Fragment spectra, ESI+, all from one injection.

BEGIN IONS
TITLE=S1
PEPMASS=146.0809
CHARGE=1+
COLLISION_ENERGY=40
56.0498 126 C3H6N+
57.0338 460 C3H5O+
58.0653 21 C3H8N+
69.0335 31 C4H5O+
72.0442 98 C3H6NO+
72.0808 178 C4H10N+
82.0653 41 C5H8N+
84.0807 53 C5H10N+
86.0599 71 C4H8NO+
87.0439 64 C4H7O2+
98.0600 79 C5H8NO+
104.0706 24 C4H10NO2+
105.0545 33 C4H9O3+
105.0699 89
110.0605 23 C6H8NO+
112.1118 40
128.0705 76 C6H10NO2+
129.1020 26
146.0811 999 C6H12NO3+ (precursor)
END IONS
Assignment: The ion is C6H12NO3+. Observed at 1518 s.

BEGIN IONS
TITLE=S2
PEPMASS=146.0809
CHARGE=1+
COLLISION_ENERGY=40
56.0498 137 C3H6N+
57.0338 456 C3H5O+
58.0290 23 C2H4NO+
69.0335 38 C4H5O+
72.0445 79 C3H6NO+
72.0808 226 C4H10N+
82.0651 35 C5H8N+
84.0808 37 C5H10N+
86.0601 77 C4H8NO+
87.0440 104 C4H7O2+
98.0599 86 C5H8NO+
104.0706 37 C4H10NO2+
105.0546 29 C4H9O3+
105.0697 87
112.1119 65
128.0705 68 C6H10NO2+
129.1023 31
146.0811 999 C6H12NO3+ (precursor)
END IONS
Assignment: C6H12NO3+; most likely C6H11NO3 as [M+H]+. No structure assigned. Observed at 1528 s.

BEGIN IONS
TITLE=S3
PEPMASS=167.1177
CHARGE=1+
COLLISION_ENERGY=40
125.0905 41
139.0986 40
139.1229 999 C8H15N2+
167.1178 597 C9H15N2O+ (precursor)
END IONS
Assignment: C9H15N2O+; most likely C9H14N2O as [M+H]+. No structure assigned. Observed at 1529 s.

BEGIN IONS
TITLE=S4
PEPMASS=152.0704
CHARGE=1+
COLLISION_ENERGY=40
56.0215 457
60.0061 459
64.0883 458
96.0809 999 C6H10N+
134.0608 643 C8H8NO+
END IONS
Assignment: The ion is C8H10NO2+. Observed at 1530 s.
Candidates for C8H9NO2 [M+H]+, with the chance of each: 2-Amino-3-methylbenzoic acid, Cc1cccc(C(=O)O)c1N (10%) | O=C1C=C2NCCC2CC1=O (in silico) (5%) | something else (85%)

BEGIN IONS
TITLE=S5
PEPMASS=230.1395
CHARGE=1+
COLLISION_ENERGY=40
82.0651 92 C5H8N+
107.0603 58 C6H7N2+
124.0869 267 C6H10N3+
148.0866 60 C8H10N3+
149.0821 54 C7H9N4+
172.0868 11 C10H10N3+
189.1138 39 C10H13N4+
230.1399 999 C12H16N5+ (precursor)
END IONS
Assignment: The ion is C12H16N5+. Likely class: Diazines. Observed at 1528 s.

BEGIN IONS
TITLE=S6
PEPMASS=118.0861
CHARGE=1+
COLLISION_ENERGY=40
55.0545 99 C4H7+
72.0808 999 C4H10N+
100.1118 44
118.0861 200 C5H12NO2+ (precursor)
END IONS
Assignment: The ion is C5H12NO2+. Likely class: Carboxylic acids and derivatives. Observed at 1530 s.

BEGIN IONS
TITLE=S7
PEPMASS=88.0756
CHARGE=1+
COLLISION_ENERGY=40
62.0206 24
70.0652 318 C4H8N+
71.0491 38 C4H7O+
71.0855 120
72.0807 34
88.0757 999 C4H10NO+ (precursor)
END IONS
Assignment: The ion is C4H10NO+. Possibly formed in the source. Observed at 1518 s.

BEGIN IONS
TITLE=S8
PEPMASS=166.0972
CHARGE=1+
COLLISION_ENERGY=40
120.0808 434
123.0788 154 C6H9N3+•
124.0869 999 C6H10N3+
125.0709 197 C6H9N2O+
139.1233 90
149.0707 42 C8H9N2O+
166.0971 696 C8H12N3O+ (precursor)
END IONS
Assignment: C8H12N3O+; most likely C8H11N3O as [M+H]+. No structure assigned. Observed at 1522 s.

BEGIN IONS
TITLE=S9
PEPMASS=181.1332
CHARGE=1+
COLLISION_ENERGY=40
85.0760 86 C4H9N2+
97.0759 71 C5H9N2+
111.0915 41 C6H11N2+
153.1385 999 C9H17N2+
181.1333 338 C10H17N2O+ (precursor)
END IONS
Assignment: The ion is C10H17N2O+. Observed at 1525 s.
Candidates for C10H18N2O2 [M+H-H2O]+, with the chance of each: 2-(3-cyanopropylamino)-4-methylpentanoic acid, CC(C)CC(NCCCC#N)C(=O)O (28%) | something else (72%)

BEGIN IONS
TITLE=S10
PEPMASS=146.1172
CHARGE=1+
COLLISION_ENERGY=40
56.0497 316 C3H6N+
57.0338 999 C3H5O+
58.0287 58 C2H4NO+
58.0653 53 C3H8N+
69.0335 68 C4H5O+
72.0445 175 C3H6NO+
72.0808 531 C4H10N+
84.0806 117 C5H10N+
86.0599 138 C4H8NO+
86.0962 65 C5H12N+
87.0440 302 C4H7O2+
98.0599 211 C5H8NO+
100.0759 41 C5H10NO+
104.0701 59 C4H10NO2+
105.0546 111
105.0698 207
112.1122 107
128.0708 172
129.1384 65
146.1175 64 C7H16NO2+ (precursor)
END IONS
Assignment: The ion is C7H16NO2+. Observed at 1528 s.

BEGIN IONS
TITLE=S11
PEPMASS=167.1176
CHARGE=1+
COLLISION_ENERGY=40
139.1229 999 C8H15N2+
167.1177 493 C9H15N2O+ (precursor)
END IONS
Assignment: C9H15N2O+; most likely C9H14N2O as [M+H]+. No structure assigned. Observed at 1518 s.

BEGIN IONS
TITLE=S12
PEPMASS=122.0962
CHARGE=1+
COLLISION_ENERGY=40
56.0498 394 C3H6N+
57.0337 151
81.0446 81
91.9220 49
104.0705 733
105.0369 178
105.0698 999 C8H9+
109.0680 42
122.0959 273 C8H12N+ (precursor)
END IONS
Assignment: The ion is C8H12N+. Observed at 1531 s.
Candidates for C8H11N [M+H]+, with the chance of each: Phenethylamine, NCCc1ccccc1 (25%) | something else (75%)

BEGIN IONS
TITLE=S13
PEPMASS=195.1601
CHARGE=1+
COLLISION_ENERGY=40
70.0652 935 C4H8N+
89.0596 232
93.0699 43 C7H9+
112.0869 724 C5H10N3+
121.0761 55 C7H9N2+
136.1121 999 C9H14N+
177.1388 61
178.1342 177 C10H16N3+
195.1613 645 C10H19N4+ (precursor)
END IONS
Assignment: C10H19N4+; most likely C10H18N4 as [M+H]+. No structure assigned. Observed at 1521 s.

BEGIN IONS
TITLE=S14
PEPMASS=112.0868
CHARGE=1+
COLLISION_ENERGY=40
70.0652 291 C4H8N+
78.0339 45
95.0603 312 C5H7N2+
96.0443 96
112.0870 999 C5H10N3+ (precursor)
END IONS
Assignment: The ion is C5H10N3+. Observed at 1523 s.
Candidates for C5H9N3 [M+H]+, with the chance of each: 2,5-dihydropyrrole-1-carboximidamide, N=C(N)N1CC=CC1 (14%) | 6-methyl-4,5-dihydropyrimidin-2-amine, CC1=NC(N)=NCC1 (12%) | Histamine, NCCc1c[nH]cn1 (9%) | 5-imino-3,4-dihydro-2H-pyridin-6-amine, N=C1CCCN=C1N (4%) | something else (61%)

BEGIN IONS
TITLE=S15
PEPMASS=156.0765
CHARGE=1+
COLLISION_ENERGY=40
58.0653 122 C3H8N+
70.0651 174 C4H8N+
72.0809 89 C4H10N+
81.0446 200 C4H5N2+
81.9960 58
85.0761 169 C4H9N2+
86.0967 85
98.0603 74 C5H8NO+
138.0663 999 C6H8N3O+
156.0767 442 C6H10N3O2+ (precursor)
END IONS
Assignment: C6H10N3O2+; most likely C6H9N3O2 as [M+H]+. No structure assigned. Likely class: Diazines. Observed at 1526 s.
Candidates for C6H9N3O2 [M+H]+, with the chance of each: Bacimethrin, COc1ncc(CO)c(N)n1 (6%) | 5-(hydroxymethyl)-6-(methylamino)-1H-pyrimidin-2-one, CNc1[nH]c(=O)ncc1CO (4%) | 4-amino-5-(hydroxymethyl)-1-methylpyrimidin-2-one, Cn1cc(CO)c(N)nc1=O (3%) | something else (87%)

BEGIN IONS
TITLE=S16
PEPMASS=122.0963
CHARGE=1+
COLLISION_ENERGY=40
56.0498 342 C3H6N+
57.0337 143
74.0600 46
81.0447 61
104.0706 623
105.0368 120
105.0699 999 C8H9+
122.0961 267 C8H12N+ (precursor)
END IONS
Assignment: The ion is C8H12N+. Observed at 1521 s.
Candidates for C8H11N [M+H]+, with the chance of each: Phenethylamine, NCCc1ccccc1 (25%) | something else (75%)

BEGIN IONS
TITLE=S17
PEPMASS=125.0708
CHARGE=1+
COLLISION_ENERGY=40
83.0603 92 C4H7N2+
84.0444 208 C4H6NO+
84.0807 35
107.0603 457 C6H7N2+
108.0443 34 C6H6NO+
125.0709 999 C6H9N2O+ (precursor)
END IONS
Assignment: The ion is C6H9N2O+. Observed at 1518 s.

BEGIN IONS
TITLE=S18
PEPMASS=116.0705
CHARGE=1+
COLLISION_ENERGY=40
58.0653 115 C3H8N+
70.0652 999 C4H8N+
116.0707 369 C5H10NO2+ (precursor)
END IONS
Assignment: The ion is C5H10NO2+. Likely class: Carboxylic acids and derivatives. Possibly formed in the source. Observed at 1525 s.

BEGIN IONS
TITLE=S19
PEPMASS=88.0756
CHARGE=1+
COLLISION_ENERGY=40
53.0389 18 C4H5+
53.0575 18
70.0652 336 C4H8N+
71.0855 83
72.0809 29
74.0282 20
88.0757 999 C4H10NO+ (precursor)
END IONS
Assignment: The ion is C4H10NO+. Possibly formed in the source. Observed at 1529 s.

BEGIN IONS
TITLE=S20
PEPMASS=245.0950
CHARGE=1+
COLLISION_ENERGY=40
70.0650 45 C4H8N+
86.0964 81 C5H12N+
120.9406 50
125.0707 105 C6H9N2O+
181.0970 999 C9H13N2O2+
END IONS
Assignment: C10H17N2O3S+; most likely C10H16N2O3S as [M+H]+. No structure assigned. Likely class: Carboxylic acids and derivatives. Observed at 1526 s.
Candidates for C10H16N2O3S [M+H]+, with the chance of each: Cyclo(L-Pro-OMet), C[S+]([O-])CCC1NC(=O)C2CCCN2C1=O (30%) | something else (70%)

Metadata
Species: Mus musculus
Instrument: Thermo Q Exactive Orbitrap
Sample metadata: material: T cells; extract: 80% methanol; chromatography: HILIC; XBridge Amide (100 x 4.6mm,3.5um)
